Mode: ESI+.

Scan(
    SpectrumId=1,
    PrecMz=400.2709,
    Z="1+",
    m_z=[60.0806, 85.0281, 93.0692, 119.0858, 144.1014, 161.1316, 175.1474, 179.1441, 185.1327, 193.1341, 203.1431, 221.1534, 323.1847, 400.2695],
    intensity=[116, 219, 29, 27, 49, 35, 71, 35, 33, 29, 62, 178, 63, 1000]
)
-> [M+H]+ of CAR 14:2;O2, C21H37NO6 (rule-based lipid annotation). Retention time: 4.4 min.
Peak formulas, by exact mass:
400.2695 C21H38NO6+ (precursor)
323.1847 C18H27O5+ loss of C3H11NO
221.1534 C14H21O2+
203.1431 C14H19O+
185.1327 C14H17+
175.1474 C13H19+
161.1316 C12H17+
144.1014 C7H14NO2+
119.0858 C9H11+
93.0692 C7H9+
85.0281 C4H5O2+
60.0806 C3H10N+

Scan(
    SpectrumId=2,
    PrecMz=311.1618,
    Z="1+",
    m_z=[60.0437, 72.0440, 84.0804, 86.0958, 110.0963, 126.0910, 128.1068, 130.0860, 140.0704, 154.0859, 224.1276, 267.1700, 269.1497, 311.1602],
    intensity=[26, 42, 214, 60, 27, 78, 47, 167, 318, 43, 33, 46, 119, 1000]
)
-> C15H23N2O5+; most likely C15H22N2O5 as [M+H]+. No structure assigned. Likely class: Carboxylic acids and derivatives. (p = 0.98). Retention time: 4.5 min.
Peak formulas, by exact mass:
311.1602 C15H23N2O5+ (precursor)
269.1497 C13H21N2O4+ loss of C2H2O
267.1700 C14H23N2O3+ loss of CO2
224.1276 C12H18NO3+ loss of C3H5NO2
154.0859 C8H12NO2+
140.0704 C7H10NO2+
130.0860 C6H12NO2+
128.1068 C7H14NO+
126.0910 C7H12NO+
110.0963 C7H12N+
86.0958 C5H12N+
84.0804 C5H10N+
72.0440 C3H6NO+
60.0437 C2H6NO+
Chance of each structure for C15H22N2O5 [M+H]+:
COc1cn(CCCCC(NC(C)=O)C(=O)O)c(C)cc1=O (in silico): 0.07
CCc1c(O)c(=O)ccn1CCCCC(NC(C)=O)C(=O)O (in silico): 0.03
not listed: 0.90

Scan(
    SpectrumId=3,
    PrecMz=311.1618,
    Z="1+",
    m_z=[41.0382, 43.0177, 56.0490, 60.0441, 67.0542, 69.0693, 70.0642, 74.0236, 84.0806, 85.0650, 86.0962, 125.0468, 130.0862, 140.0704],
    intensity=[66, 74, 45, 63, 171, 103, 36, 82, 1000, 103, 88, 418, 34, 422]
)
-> C15H23N2O5+; most likely C15H22N2O5 as [M+H]+. No structure assigned. (p = 0.91). Retention time: 4.6 min.
Peak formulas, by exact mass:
140.0704 C7H10NO2+
125.0468 C6H7NO2+•
86.0962 C5H12N+
85.0650 C5H9O+
84.0806 C5H10N+
74.0236 C2H4NO2+
69.0693 C5H9+
67.0542 C5H7+
60.0441 C2H6NO+
56.0490 C3H6N+
43.0177 C2H3O+
41.0382 C3H5+
Chance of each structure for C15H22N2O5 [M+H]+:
COc1c(C)n(CCCCC(NC(C)=O)C(=O)O)ccc1=O (in silico): 0.10
COc1cn(CCCCC(NC(C)=O)C(=O)O)c(C)cc1=O (in silico): 0.03
not listed: 0.87

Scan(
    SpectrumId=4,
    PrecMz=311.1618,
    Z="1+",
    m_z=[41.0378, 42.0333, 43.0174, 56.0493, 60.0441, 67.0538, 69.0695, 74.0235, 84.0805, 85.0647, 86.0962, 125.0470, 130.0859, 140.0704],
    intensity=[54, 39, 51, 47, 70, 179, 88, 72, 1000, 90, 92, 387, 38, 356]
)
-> C15H23N2O5+; most likely C15H22N2O5 as [M+H]+. No structure assigned. (p = 0.91). Retention time: 4.5 min.
Peak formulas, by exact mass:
140.0704 C7H10NO2+
125.0470 C6H7NO2+•
86.0962 C5H12N+
85.0647 C5H9O+
84.0805 C5H10N+
74.0235 C2H4NO2+
69.0695 C5H9+
67.0538 C5H7+
60.0441 C2H6NO+
56.0493 C3H6N+
43.0174 C2H3O+
41.0378 C3H5+
Chance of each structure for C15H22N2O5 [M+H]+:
COc1c(C)n(CCCCC(NC(C)=O)C(=O)O)ccc1=O (in silico): 0.10
COc1cn(CCCCC(NC(C)=O)C(=O)O)c(C)cc1=O (in silico): 0.03
not listed: 0.87

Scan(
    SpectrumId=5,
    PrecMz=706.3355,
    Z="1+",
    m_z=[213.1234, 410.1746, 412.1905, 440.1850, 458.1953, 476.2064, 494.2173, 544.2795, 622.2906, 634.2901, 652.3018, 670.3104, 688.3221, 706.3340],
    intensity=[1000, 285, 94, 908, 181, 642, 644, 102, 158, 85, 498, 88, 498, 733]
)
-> Not annotated. Retention time: 4.6 min.

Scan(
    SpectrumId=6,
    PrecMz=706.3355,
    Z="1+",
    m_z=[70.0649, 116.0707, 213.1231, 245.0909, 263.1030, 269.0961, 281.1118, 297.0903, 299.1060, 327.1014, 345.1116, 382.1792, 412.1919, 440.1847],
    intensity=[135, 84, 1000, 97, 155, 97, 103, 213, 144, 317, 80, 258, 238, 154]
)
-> Level 4: C37H42F3N7O4 | [M+H]+. Retention time: 4.6 min.
Peak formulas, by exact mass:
281.1118 C11H15N5O4+•
245.0909 C13H13N2O3+
213.1231 C10H17N2O3+
116.0707 C5H10NO2+
70.0649 C4H8N+

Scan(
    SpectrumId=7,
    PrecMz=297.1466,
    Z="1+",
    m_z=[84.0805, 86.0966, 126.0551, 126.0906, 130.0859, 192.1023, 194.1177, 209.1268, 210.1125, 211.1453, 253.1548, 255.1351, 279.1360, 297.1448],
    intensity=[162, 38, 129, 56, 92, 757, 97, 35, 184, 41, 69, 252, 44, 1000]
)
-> C14H21N2O5+; most likely C14H20N2O5 as [M+H]+. No structure assigned. (p = 0.95). Retention time: 4.6 min.
Peak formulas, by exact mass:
297.1448 C14H21N2O5+ (precursor)
253.1548 C13H21N2O3+ loss of CO2
210.1125 C11H16NO3+ loss of C3H5NO2
194.1177 C11H16NO2+
192.1023 C11H14NO2+
130.0859 C6H12NO2+
126.0906 C7H12NO+
126.0551 C6H8NO2+
86.0966 C5H12N+
84.0805 C5H10N+
Chance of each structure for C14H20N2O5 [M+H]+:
CC(=O)NC(CCCCn1cc(O)c(=O)cc1C)C(=O)O (in silico): 0.07
CC(=O)NC(CCCCn1ccc(=O)c(O)c1C)C(=O)O (in silico): 0.05
CC(=O)NC(CCCCNCC(=O)c1ccco1)C(=O)O (in silico): 0.04
not listed: 0.84

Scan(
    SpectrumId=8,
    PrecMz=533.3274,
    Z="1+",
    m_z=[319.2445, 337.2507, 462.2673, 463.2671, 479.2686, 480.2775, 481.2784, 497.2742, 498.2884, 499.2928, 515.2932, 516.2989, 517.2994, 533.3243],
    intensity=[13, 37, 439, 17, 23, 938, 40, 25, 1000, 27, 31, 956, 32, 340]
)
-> Neutral formula C26H45NO7S ([M+NH4]+); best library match Taurocholic acid, SMILES C(CNC(=O)CCC(C)C1CCC2C3C(O)CC4CC(O)CCC4(C)C3CC(O)C12C)S(=O)(=O)O. Retention time: 4.3 min.
Peak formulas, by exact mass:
533.3243 C26H49N2O7S+ (precursor)
516.2989 C26H46NO7S+ loss of NH3
498.2884 C26H44NO6S+ loss of H2O + NH3
480.2775 C26H42NO5S+ loss of 2 H2O + NH3
462.2673 C26H40NO4S+ loss of H9NO3
337.2507 C16H37N2O3S+

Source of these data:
Sample origin: Mus musculus
MS platform: Agilent 6545 series quadrupole
Time: day 14
Mouse group: C
Material: feces
Strain: C57BL/6
Data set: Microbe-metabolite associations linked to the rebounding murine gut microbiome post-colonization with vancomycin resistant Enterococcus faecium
